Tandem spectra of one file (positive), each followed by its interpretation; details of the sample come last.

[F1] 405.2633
25-100%: [369.241 [C24H33O3+],387.253 [C24H35O4+]]
5-25%: [145.099,147.115,159.116,197.133,229.158,323.237,324.241,333.217,341.246 [C23H33O2+],342.247,351.233,352.242,370.246,388.254,405.261 [precursor]]
0-5%: [157.099,199.147 [C15H19+],211.146 [C16H19+],305.225 [C23H29+],389.264]
Assignment: Formula C24H36O5, ion [M+H]+. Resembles 3a-7,12-diketo-cholanic-acid (CC(CCC(=O)O)C1CCC2C3C(=O)CC4CC(O)CCC4(C)C3CC(=O)C12C) but not peak for peak; possibly an isomer. (Lipids and lipid-like molecules > Steroids and steroid derivatives). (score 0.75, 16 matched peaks). RT 4.1 min.

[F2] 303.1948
25-100%: [285.184 [C19H25O2+],303.195 [precursor]]
5-25%: [97.064 [C6H9O+],109.063,267.172 [C19H23O+],286.189]
0-5%: [121.064 [C8H9O+],131.085 [C10H11+],133.102,143.087,145.101 [C11H13+],147.080 [C10H11O+],171.117,183.117 [C14H15+],197.134,203.141 [C14H19O+],225.126 [C16H17O+],227.143 [C16H19O+],239.141 [C17H19O+],249.165,252.151,268.178]
Assignment: Ion formula C19H27O3+; adduct and structure open. Estimated probability 1.00. RT 4.0 min.

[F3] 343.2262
25-100%: [121.063 [C8H9O+],147.079 [C10H11O+],171.077,173.096 [C12H13O+],207.134,267.173 [C19H23O+],341.207]
5-25%: [107.085 [C8H11+],123.116 [C9H15+],133.065,133.101 [C10H13+],145.061,159.081,161.096 [C11H13O+],172.091,191.144,213.120,227.143 [C16H19O+],265.153,295.211,296.203,325.233]
Assignment: Ion formula C22H31O3+; adduct and structure open. Class: Steroids and steroid derivatives. Estimated probability 0.99. RT 4.4 min.
Chance of each structure for C22H30O3 [M+H]+: 25% Endrisone, CC(=O)C1CCC2C3CC(C)C4=CC(=O)C=CC4(C)C3C(O)CC12C; 11% COc1ccc2c(c1)CC(C)C1C2CCC2(C)C(OC(C)=O)CCC12; 11% CC(=O)C1C(C)CC2C3CCC4=CC(=O)C=CC4(C)C3C(O)CC21C; 53% not listed

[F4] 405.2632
25-100%: [369.240 [C24H33O3+],387.253 [C24H35O4+]]
5-25%: [145.099,159.114,197.133,199.147 [C15H19+],223.146,229.158,323.235 [C23H31O+],333.221 [C24H29O+],341.246 [C23H33O2+],342.250,351.230 [C24H31O2+],352.235,353.245,370.245,388.255,389.268,405.265 [precursor]]
0-5%: [305.226 [C23H29+],324.237,371.261]
Assignment: Level 3: C24H36O5 | [M+H]+ | 3a-7,12-diketo-cholanic-acid or isomer | C(CC(C)C1CCC2C3C(=O)CC4CC(O)CCC4(C)C3CC(=O)C12C)C(=O)O Ambiguous: CC(CCC(=O)O)C1CCC2C3C(=O)C(=O)C4CC(O)CCC4(C)C3CCC12C fits too. Belongs to Lipids and lipid-like molecules > Steroids and steroid derivatives. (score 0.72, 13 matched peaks). RT 4.1 min.

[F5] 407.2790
25-100%: [353.247 [C24H33O2+],354.251,371.258 [C24H35O3+],372.258,389.267 [C24H37O4+],390.270,407.278 [precursor]]
5-25%: [143.084 [C11H11+],145.101,157.098,159.115,161.129,173.133,211.146 [C16H19+],213.164 [C16H21+],231.172 [C16H23O+],245.153 [C16H21O2+],307.242,325.254,335.233 [C24H31O+],343.262 [C23H35O2+],405.262]
Assignment: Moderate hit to 3-alpha-7-beta-12-keto, CC(CCC(=O)O)C1CCC2C3C(O)CC4CC(O)CCC4(C)C3CC(=O)C12C; C24H38O5 as [M+H]+. The formula is firmer than the structure. Belongs to Lipids and lipid-like molecules / Steroids and steroid derivatives. RT 3.9 min.

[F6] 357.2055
25-100%: [121.064 [C8H9O+],311.200 [C21H27O2+],339.195 [C22H27O3+]]
5-25%: [135.079 [C9H11O+],147.079 [C10H11O+],161.096 [C11H13O+],173.095 [C12H13O+],177.127 [C12H17O+],203.142 [C14H19O+],225.126 [C16H17O+],253.158 [C18H21O+],265.157 [C19H21O+],293.189 [C21H25O+],312.205,340.198,357.205 [precursor]]
0-5%: [109.100 [C8H13+],159.079 [C11H11O+],171.079,241.120 [C16H17O2+],267.174,294.192]
Assignment: Ion formula C22H29O4+; adduct and structure open. Class: Steroids and steroid derivatives. Estimated probability 1.00. RT 4.3 min.

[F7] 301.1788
25-100%: [121.064 [C8H9O+],147.079 [C10H11O+],265.157 [C19H21O+],283.168 [C19H23O2+],301.179 [precursor]]
5-25%: [97.064 [C6H9O+],122.067,135.079 [C9H11O+],149.095 [C10H13O+],157.100 [C12H13+],161.096,163.110 [C11H15O+],171.080 [C12H11O+],173.095 [C12H13O+],187.110 [C13H15O+],201.127 [C14H17O+],239.143 [C17H19O+],284.171]
0-5%: [133.064 [C9H9O+],159.080 [C11H11O+],175.109,266.160]
Assignment: Ion formula C19H25O3+; adduct and structure open. Class: Steroids and steroid derivatives. Estimated probability 1.00. RT 3.8 min.

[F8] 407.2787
25-100%: [213.163 [C16H21+],307.243,325.254,353.248 [C24H33O2+],371.258 [C24H35O3+],389.268 [C24H37O4+]]
5-25%: [143.085 [C11H11+],147.116 [C11H15+],157.101 [C12H13+],159.114,169.098,171.118,183.116 [C14H15+],197.131 [C15H17+],243.137,257.153,326.246,335.233 [C24H31O+],354.252,372.262,390.271,407.275 [precursor]]
Assignment: Formula C24H38O5, ion [M+H]+. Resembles 3-alpha-7-beta-12-keto (CC(CCC(=O)O)C1CCC2C3C(O)CC4CC(O)CCC4(C)C3CC(=O)C12C) but not peak for peak; possibly an isomer. Belongs to Lipids and lipid-like molecules > Steroids and steroid derivatives. RT 4.0 min.

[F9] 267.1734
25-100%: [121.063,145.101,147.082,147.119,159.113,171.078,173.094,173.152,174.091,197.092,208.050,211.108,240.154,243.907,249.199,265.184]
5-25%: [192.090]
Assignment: Not annotated. RT 4.6 min.

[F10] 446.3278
25-100%: [428.315 [C27H42NO3+]]
5-25%: [128.070 [C6H10NO2+],429.321]
0-5%: [430.325,446.324 [precursor]]
Assignment: Ion formula C27H44NO4+; adduct and structure open. Class: Steroids and steroid derivatives. Estimated probability 1.00. RT 4.2 min.

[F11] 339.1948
25-100%: [121.064 [C8H9O+],135.079 [C9H11O+],147.081,173.096 [C12H13O+],265.157 [C19H21O+],293.188 [C21H25O+],311.199 [C21H27O2+],339.194 [precursor]]
5-25%: [109.100 [C8H13+],133.102,145.101 [C11H13+],161.096 [C11H13O+],171.081,177.127 [C12H17O+],189.126 [C13H17O+],203.139,225.128,253.157 [C18H21O+],266.163,294.193,312.205,321.178]
Assignment: Ion formula C22H27O3+; adduct and structure open. Class: Steroids and steroid derivatives. Estimated probability 1.00. RT 4.3 min.

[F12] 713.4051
25-100%: [339.195 [C22H27O3+],357.205 [C22H29O4+]]
5-25%: [121.063,135.078,147.079,171.081,173.095 [C12H13O+],177.126 [C12H17O+],225.127 [C16H17O+],253.157 [C18H21O+],265.158 [C19H21O+],293.189 [C21H25O+],311.200 [C21H27O2+],340.198,358.210]
0-5%: [203.143 [C14H19O+],294.191,312.206,359.211]
Assignment: Ion formula C44H57O8+; adduct and structure open. Class: Steroids and steroid derivatives. Estimated probability 0.94. RT 4.3 min.

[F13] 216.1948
25-100%: [174.184 [C10H24NO+],216.194 [precursor]]
5-25%: [156.173 [C10H22N+],175.188,198.184 [C12H24NO+]]
0-5%: [87.044 [C4H7O2+]]
Assignment: Likely formula C12H25NO2 ([M+H]+, ion C12H26NO2+). Class: Carboxylic acids and derivatives. Estimated probability 0.99. RT 4.6 min.
Chance of each structure for C12H25NO2 [M+H]+: 20% CCCCCCCCN(CCO)C(C)=O (in silico); 80% not listed

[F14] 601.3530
25-100%: [283.168 [C19H23O2+],301.179 [C19H25O3+]]
5-25%: [121.064 [C8H9O+],147.078,173.094 [C12H13O+],265.160,284.172,302.182]
0-5%: [149.096 [C10H13O+],239.143]
Assignment: Ion formula C38H49O6+; adduct and structure open. Class: Steroids and steroid derivatives. Estimated probability 0.94. RT 3.8 min.

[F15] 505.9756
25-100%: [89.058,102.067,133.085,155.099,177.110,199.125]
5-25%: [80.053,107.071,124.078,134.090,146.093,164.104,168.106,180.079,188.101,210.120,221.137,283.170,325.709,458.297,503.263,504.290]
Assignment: Unknown. RT 4.0 min.

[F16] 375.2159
25-100%: [311.200 [C21H27O2+],329.211 [C21H29O3+],357.205 [C22H29O4+],375.219 [precursor]]
5-25%: [161.094,169.100 [C13H13+],185.095 [C13H13O+],187.112,199.147 [C15H19+],223.146 [C17H19+],235.148,269.185,271.172,293.186,312.207 [C21H28O2+•],330.213,331.217,358.211,359.217]
0-5%: [121.064 [C8H9O+],236.152,313.216 [C21H29O2+]]
Assignment: Likely formula C22H30O5 ([M+H]+, ion C22H31O5+). Estimated probability 0.90. RT 3.9 min.

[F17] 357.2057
25-100%: [121.064 [C8H9O+],311.200 [C21H27O2+],339.195 [C22H27O3+]]
5-25%: [109.100 [C8H13+],135.080 [C9H11O+],147.080 [C10H11O+],161.094 [C11H13O+],171.079 [C12H11O+],173.095 [C12H13O+],177.126 [C12H17O+],203.142 [C14H19O+],225.126 [C16H17O+],253.158 [C18H21O+],265.158 [C19H21O+],293.190,312.202,340.198,357.205 [precursor]]
0-5%: [133.099 [C10H13+],159.079 [C11H11O+],189.126 [C13H17O+],267.172 [C19H23O+]]
Assignment: Ion formula C22H29O4+; adduct and structure open. Class: Steroids and steroid derivatives. Estimated probability 1.00. RT 4.3 min.

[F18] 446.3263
25-100%: [428.315 [C27H42NO3+],429.320]
5-25%: [128.070 [C6H10NO2+],161.131 [C12H17+],426.299,427.306,430.325,446.328 [precursor]]
0-5%: [285.183,410.310]
Assignment: Ion formula C27H44NO4+; adduct and structure open. Class: Steroids and steroid derivatives. Estimated probability 1.00. RT 4.1 min.

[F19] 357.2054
25-100%: [311.199 [C21H27O2+],339.194 [C22H27O3+]]
5-25%: [121.064 [C8H9O+],135.079 [C9H11O+],147.080 [C10H11O+],161.095 [C11H13O+],171.079 [C12H11O+],173.095 [C12H13O+],177.126 [C12H17O+],203.142 [C14H19O+],225.126 [C16H17O+],253.158 [C18H21O+],265.158 [C19H21O+],293.189 [C21H25O+],312.204,340.198,357.205 [precursor]]
0-5%: [109.100 [C8H13+],159.080 [C11H11O+],241.122 [C16H17O2+],267.173 [C19H23O+],294.193]
Assignment: Ion formula C22H29O4+; adduct and structure open. Class: Steroids and steroid derivatives. Estimated probability 1.00. RT 4.3 min.

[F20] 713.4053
25-100%: [339.195 [C22H27O3+],357.205 [C22H29O4+]]
5-25%: [121.064 [C8H9O+],135.079 [C9H11O+],147.080 [C10H11O+],203.142 [C14H19O+],225.127 [C16H17O+],253.158 [C18H21O+],265.158 [C19H21O+],293.189 [C21H25O+],311.199 [C21H27O2+],340.198,358.209]
0-5%: [161.095,171.078,173.096 [C12H13O+],177.127 [C12H17O+],267.173,294.193,312.202]
Assignment: Ion formula C44H57O8+; adduct and structure open. Class: Steroids and steroid derivatives. Estimated probability 0.94. RT 4.3 min.

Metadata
Source: Homo sapiens
Instrument: maXis impact HD
Sample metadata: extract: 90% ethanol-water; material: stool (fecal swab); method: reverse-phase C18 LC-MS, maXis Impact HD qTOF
Title: American Gut Phase 1 - Metabolomics
